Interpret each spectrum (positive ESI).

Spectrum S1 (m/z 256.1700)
productMz=128.064; RelativeIntensity=7.0
productMz=141.068; RelativeIntensity=3.7
productMz=152.064; RelativeIntensity=87.9; annotation=C12H8+•
productMz=153.068; RelativeIntensity=10.7
productMz=164.060; RelativeIntensity=2.6
productMz=165.071; RelativeIntensity=67.4
productMz=166.078; RelativeIntensity=33.7; annotation=C13H10+•
productMz=167.087; RelativeIntensity=100.0; annotation=C13H11+
productMz=168.089; RelativeIntensity=13.1
productMz=169.062; RelativeIntensity=3.7
Call: Composition C17H22NO+; not identified further. Class: Benzene and substituted derivatives. (p = 1.00). Elutes at 4.4 min.

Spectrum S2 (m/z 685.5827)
productMz=240.232; RelativeIntensity=100.0; annotation=C15H30NO+
productMz=241.235; RelativeIntensity=14.3
productMz=343.296; RelativeIntensity=14.3; annotation=C19H39N2O3+
productMz=344.296; RelativeIntensity=2.8
Call: Composition C38H77N4O6+; not identified further. (p = 0.97). Elutes at 5.4 min.
Candidates for C19H38N2O3 [2M+H]+, with the chance of each: Lauramidopropyl betaine, CCCCCCCCCCCC(=O)NCCC[N+](C)(C)CC(=O)[O-] 30% | something else 70%

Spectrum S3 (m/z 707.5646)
productMz=240.233; RelativeIntensity=5.0; annotation=C15H30NO+
productMz=262.215; RelativeIntensity=10.2
productMz=307.272; RelativeIntensity=5.9
productMz=308.276; RelativeIntensity=2.5
productMz=365.277; RelativeIntensity=100.0
productMz=366.279; RelativeIntensity=16.8
productMz=367.284; RelativeIntensity=3.0
productMz=707.574; RelativeIntensity=2.3; annotation=precursor
Call: Composition C38H76N4NaO6+; not identified further. Class: Carboxylic acids and derivatives. (p = 0.98). Elutes at 5.4 min.

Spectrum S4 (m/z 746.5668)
productMz=135.117; RelativeIntensity=11.3; annotation=C10H15+
productMz=182.084; RelativeIntensity=10.6
productMz=184.074; RelativeIntensity=33.2; annotation=C5H15NO4P+
productMz=216.085; RelativeIntensity=8.2
productMz=249.256; RelativeIntensity=9.4
productMz=265.258; RelativeIntensity=9.2
productMz=568.223; RelativeIntensity=8.0
productMz=605.546; RelativeIntensity=100.0
productMz=606.553; RelativeIntensity=69.3
productMz=607.560; RelativeIntensity=12.3
Call: Composition C41H81NO8P+; not identified further. Class: Glycerophospholipids. (p = 1.00). Elutes at 6.3 min.

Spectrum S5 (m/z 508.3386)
productMz=86.096; RelativeIntensity=6.2; annotation=C5H12N+
productMz=104.110; RelativeIntensity=80.3
productMz=124.942; RelativeIntensity=5.6
productMz=167.979; RelativeIntensity=10.8
productMz=184.074; RelativeIntensity=100.0; annotation=C5H15NO4P+
productMz=185.079; RelativeIntensity=8.1
productMz=225.187; RelativeIntensity=5.9; annotation=C14H25O2+
productMz=228.978; RelativeIntensity=5.6
productMz=367.320; RelativeIntensity=9.2
productMz=449.235; RelativeIntensity=9.5
Call: Composition C25H51NO7P+; not identified further. Class: Glycerophospholipids. (p = 1.00). Elutes at 7.5 min.

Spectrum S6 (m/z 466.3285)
productMz=98.987; RelativeIntensity=2.1
productMz=155.011; RelativeIntensity=4.4; annotation=C3H8O5P+
productMz=294.315; RelativeIntensity=100.0; annotation=C20H40N+
productMz=295.318; RelativeIntensity=21.6
productMz=312.326; RelativeIntensity=20.6
productMz=313.329; RelativeIntensity=4.3
productMz=392.292; RelativeIntensity=4.6
productMz=448.318; RelativeIntensity=2.4
productMz=466.328; RelativeIntensity=4.1; annotation=precursor
Call: C23H48NO6P, seen as [M+H]+: LPE O-18:1. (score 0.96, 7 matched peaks). Elutes at 7.6 min.

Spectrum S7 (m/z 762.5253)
productMz=86.099; RelativeIntensity=9.9
productMz=89.063; RelativeIntensity=10.9
productMz=184.073; RelativeIntensity=100.0
productMz=339.291; RelativeIntensity=22.3; annotation=C21H39O3+
productMz=381.300; RelativeIntensity=13.1; annotation=C23H41O4+
productMz=499.322; RelativeIntensity=10.1; annotation=C27H48O6P+
productMz=548.283; RelativeIntensity=11.6
productMz=577.521; RelativeIntensity=63.0; annotation=C37H69O4+
productMz=578.520; RelativeIntensity=23.9; annotation=C36H68NO4+
productMz=579.521; RelativeIntensity=10.4
Call: PS 34:1, C40H76NO10P, [M+H]+; phosphatidylserine by its class-specific fragments. Elutes at 7.7 min.

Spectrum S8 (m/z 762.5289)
productMz=184.076; RelativeIntensity=100.0
productMz=239.237; RelativeIntensity=9.5; annotation=C16H31O+
productMz=265.251; RelativeIntensity=8.0
productMz=313.269; RelativeIntensity=9.5
productMz=339.299; RelativeIntensity=10.1
productMz=340.294; RelativeIntensity=7.8
productMz=577.523; RelativeIntensity=60.5; annotation=C37H69O4+
productMz=578.520; RelativeIntensity=34.6; annotation=C36H68NO4+
productMz=579.533; RelativeIntensity=14.0
productMz=619.609; RelativeIntensity=10.6
Call: [M+H]+ of PS 34:1, C40H76NO10P (rule-based lipid annotation). Elutes at 8.8 min.

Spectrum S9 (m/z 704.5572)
productMz=119.086; RelativeIntensity=7.5; annotation=C9H11+
productMz=135.122; RelativeIntensity=9.8
productMz=184.074; RelativeIntensity=31.0; annotation=C5H15NO4P+
productMz=308.300; RelativeIntensity=9.7
productMz=339.290; RelativeIntensity=100.0; annotation=C21H39O3+
productMz=340.290; RelativeIntensity=16.2
productMz=521.413; RelativeIntensity=8.1
productMz=561.526; RelativeIntensity=7.5; annotation=C37H69O3+
productMz=563.538; RelativeIntensity=39.7
productMz=564.545; RelativeIntensity=11.7
Call: Composition C39H79NO7P+; not identified further. Class: Glycerophospholipids. (p = 1.00). Elutes at 8.8 min.

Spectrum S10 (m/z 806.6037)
productMz=164.009; RelativeIntensity=4.7
productMz=184.074; RelativeIntensity=100.0; annotation=C5H15NO4P+
productMz=185.077; RelativeIntensity=6.9
productMz=337.274; RelativeIntensity=10.1; annotation=C21H37O3+
productMz=339.287; RelativeIntensity=6.1
productMz=361.273; RelativeIntensity=19.4
productMz=362.280; RelativeIntensity=4.9
productMz=363.290; RelativeIntensity=7.9; annotation=C23H39O3+
productMz=389.304; RelativeIntensity=8.9
productMz=605.549; RelativeIntensity=7.1
Call: Best ion formula, uncertain: C47H85NO7P+. (p = 0.64). Elutes at 9.2 min.

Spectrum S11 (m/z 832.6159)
productMz=184.074; RelativeIntensity=100.0; annotation=C5H15NO4P+
productMz=185.080; RelativeIntensity=19.7
productMz=361.275; RelativeIntensity=21.6; annotation=C23H37O3+
productMz=362.276; RelativeIntensity=5.7
productMz=389.305; RelativeIntensity=8.4; annotation=C25H41O3+
productMz=605.548; RelativeIntensity=5.6
productMz=776.587; RelativeIntensity=8.5
productMz=828.681; RelativeIntensity=11.2
productMz=829.698; RelativeIntensity=9.0
productMz=830.693; RelativeIntensity=10.7
Call: Precursor ion composition C49H87NO7P+; no structure assigned. Elutes at 10.0 min.

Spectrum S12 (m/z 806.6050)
productMz=110.107; RelativeIntensity=11.5
productMz=120.967; RelativeIntensity=27.0
productMz=171.116; RelativeIntensity=13.7
productMz=184.074; RelativeIntensity=100.0; annotation=C5H15NO4P+
productMz=361.276; RelativeIntensity=69.6; annotation=C23H37O3+
productMz=418.303; RelativeIntensity=13.3
productMz=446.337; RelativeIntensity=11.6
productMz=665.592; RelativeIntensity=12.9; annotation=C45H77O3+
productMz=667.596; RelativeIntensity=17.3
productMz=804.572; RelativeIntensity=15.5
Call: Best ion formula, uncertain: C47H85NO7P+. Class: Glycerophospholipids. (p = 0.80). Elutes at 10.8 min.

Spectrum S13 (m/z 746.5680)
productMz=153.160; RelativeIntensity=9.9
productMz=184.073; RelativeIntensity=12.2; annotation=C5H15NO4P+
productMz=589.716; RelativeIntensity=10.9
productMz=605.544; RelativeIntensity=100.0
productMz=606.556; RelativeIntensity=13.9
productMz=689.521; RelativeIntensity=10.2
productMz=701.110; RelativeIntensity=10.1
productMz=702.576; RelativeIntensity=10.9
productMz=719.735; RelativeIntensity=13.4
productMz=743.371; RelativeIntensity=9.6
Call: Composition C41H81NO8P+; not identified further. (p = 0.97). Elutes at 13.5 min.

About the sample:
Organism or sample type: Homo sapiens
Acquired on: maXis
Extract: ethyl acetate and methanol
Material: sputum
Method: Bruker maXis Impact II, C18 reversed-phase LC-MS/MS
Clinical group: cystic fibrosis
Study: Longitudinal CF Sputum Samples
Repository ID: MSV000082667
